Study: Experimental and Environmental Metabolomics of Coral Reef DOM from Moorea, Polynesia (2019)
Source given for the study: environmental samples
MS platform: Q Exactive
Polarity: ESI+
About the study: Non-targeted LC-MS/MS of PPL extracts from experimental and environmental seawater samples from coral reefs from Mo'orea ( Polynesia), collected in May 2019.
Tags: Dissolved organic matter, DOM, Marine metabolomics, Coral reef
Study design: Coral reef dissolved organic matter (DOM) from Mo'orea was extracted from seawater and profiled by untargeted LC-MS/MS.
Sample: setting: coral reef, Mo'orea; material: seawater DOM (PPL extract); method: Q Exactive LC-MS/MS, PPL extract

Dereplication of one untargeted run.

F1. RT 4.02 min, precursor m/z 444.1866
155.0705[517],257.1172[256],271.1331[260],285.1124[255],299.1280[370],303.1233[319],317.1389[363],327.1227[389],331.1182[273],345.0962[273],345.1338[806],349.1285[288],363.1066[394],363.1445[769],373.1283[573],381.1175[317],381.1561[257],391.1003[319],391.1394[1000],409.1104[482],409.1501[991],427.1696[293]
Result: Ion C20H30NO10+, likely [M+NH4]+ of C20H26O10; structure open.
Fragment ions: m/z 409.1501 C20H25O9+ (loss of H2O + NH3); m/z 391.1394 C20H23O8+ (loss of 2 H2O + NH3); m/z 381.1175 C18H21O9+ (loss of C2H9NO); m/z 373.1283 C20H21O7+ (loss of H9NO3); m/z 363.1445 C19H23O7+ (loss of CH7NO3); m/z 363.1066 C18H19O8+ (loss of C2H11NO2); m/z 349.1285 C18H21O7+ (loss of C2H9NO3); m/z 345.1338 C19H21O6+ (loss of CH9NO4); m/z 345.0962 C18H17O7+ (loss of C2H13NO3); m/z 331.1182 C18H19O6+ (loss of C2H11NO4); m/z 327.1227 C19H19O5+ (loss of CH11NO5); m/z 317.1389 C18H21O5+ (loss of C2H9NO5); m/z 303.1233 C17H19O5+ (loss of C3H11NO5); m/z 299.1280 C18H19O4+ (loss of C2H11NO6); m/z 285.1124 C17H17O4+ (loss of C3H13NO6); m/z 271.1331 C17H19O3+ (loss of C3H11NO7); m/z 155.0705 C8H11O3+

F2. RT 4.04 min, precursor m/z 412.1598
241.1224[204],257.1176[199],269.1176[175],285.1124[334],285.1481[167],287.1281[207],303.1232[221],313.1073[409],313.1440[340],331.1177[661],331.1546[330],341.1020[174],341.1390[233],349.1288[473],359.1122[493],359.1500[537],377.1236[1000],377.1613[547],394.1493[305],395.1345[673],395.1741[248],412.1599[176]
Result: Composition C19H26NO9+; not identified further.
Fragment ions: m/z 412.1599 C19H26NO9+ (precursor); m/z 395.1345 C19H23O9+ (loss of NH3); m/z 394.1493 C19H24NO8+ (loss of H2O); m/z 377.1236 C19H21O8+ (loss of H2O + NH3); m/z 359.1122 C19H19O7+ (loss of 2 H2O + NH3); m/z 349.1288 C18H21O7+ (loss of CH5NO2); m/z 341.1020 C19H17O6+ (loss of H9NO3); m/z 331.1177 C18H19O6+ (loss of CH7NO3); m/z 313.1073 C18H17O5+ (loss of CH9NO4); m/z 303.1232 C17H19O5+ (loss of C2H7NO4); m/z 287.1281 C17H19O4+ (loss of C2H7NO5); m/z 285.1481 C18H21O3+ (loss of CH5NO6); m/z 285.1124 C17H17O4+ (loss of C2H9NO5); m/z 269.1176 C17H17O3+ (loss of C2H9NO6); m/z 257.1176 C16H17O3+ (loss of C3H9NO6); m/z 241.1224 C16H17O2+ (loss of C3H9NO7)

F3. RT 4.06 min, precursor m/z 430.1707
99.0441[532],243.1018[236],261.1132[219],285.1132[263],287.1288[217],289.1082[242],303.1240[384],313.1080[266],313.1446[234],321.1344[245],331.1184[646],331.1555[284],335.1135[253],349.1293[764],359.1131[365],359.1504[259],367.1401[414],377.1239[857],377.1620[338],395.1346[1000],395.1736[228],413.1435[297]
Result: Ion C19H28NO10+, likely [M+NH4]+ of C19H24O10; structure open.
Fragment ions: m/z 413.1435 C19H25O10+ (loss of NH3); m/z 395.1346 C19H23O9+ (loss of H2O + NH3); m/z 377.1239 C19H21O8+ (loss of 2 H2O + NH3); m/z 359.1131 C19H19O7+ (loss of H9NO3); m/z 349.1293 C18H21O7+ (loss of CH7NO3); m/z 335.1135 C17H19O7+ (loss of C2H9NO3); m/z 331.1184 C18H19O6+ (loss of CH9NO4); m/z 321.1344 C17H21O6+ (loss of C2H7NO4); m/z 313.1080 C18H17O5+ (loss of CH11NO5); m/z 289.1082 C16H17O5+ (loss of C3H11NO5); m/z 287.1288 C17H19O4+ (loss of C2H9NO6); m/z 285.1132 C17H17O4+ (loss of C2H11NO6); m/z 261.1132 C15H17O4+ (loss of C4H11NO6); m/z 99.0441 C5H7O2+

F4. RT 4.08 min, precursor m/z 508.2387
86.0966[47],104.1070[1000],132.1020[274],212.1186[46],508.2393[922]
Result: The ion is best explained as C22H38NO12+.

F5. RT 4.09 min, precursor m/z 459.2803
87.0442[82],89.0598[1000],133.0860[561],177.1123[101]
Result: C20H42O11, seen as [M+H]+; assigned to decaethylene glycol, OCCOCCOCCOCCOCCOCCOCCOCCOCCOCCO. Class: Organooxygen compounds.
Ranked candidates for C20H42O11 [M+H]+: decaethylene glycol, OCCOCCOCCOCCOCCOCCOCCOCCOCCOCCO: 91%; none of these: 9%
Fragment ions: m/z 177.1123 C8H17O4+ from *CCOCCOCCOCCO; m/z 133.0860 C6H13O3+ from *CCOCCOCCO; m/z 89.0598 C4H9O2+ from *CCOCCO; m/z 87.0442 C4H7O2+
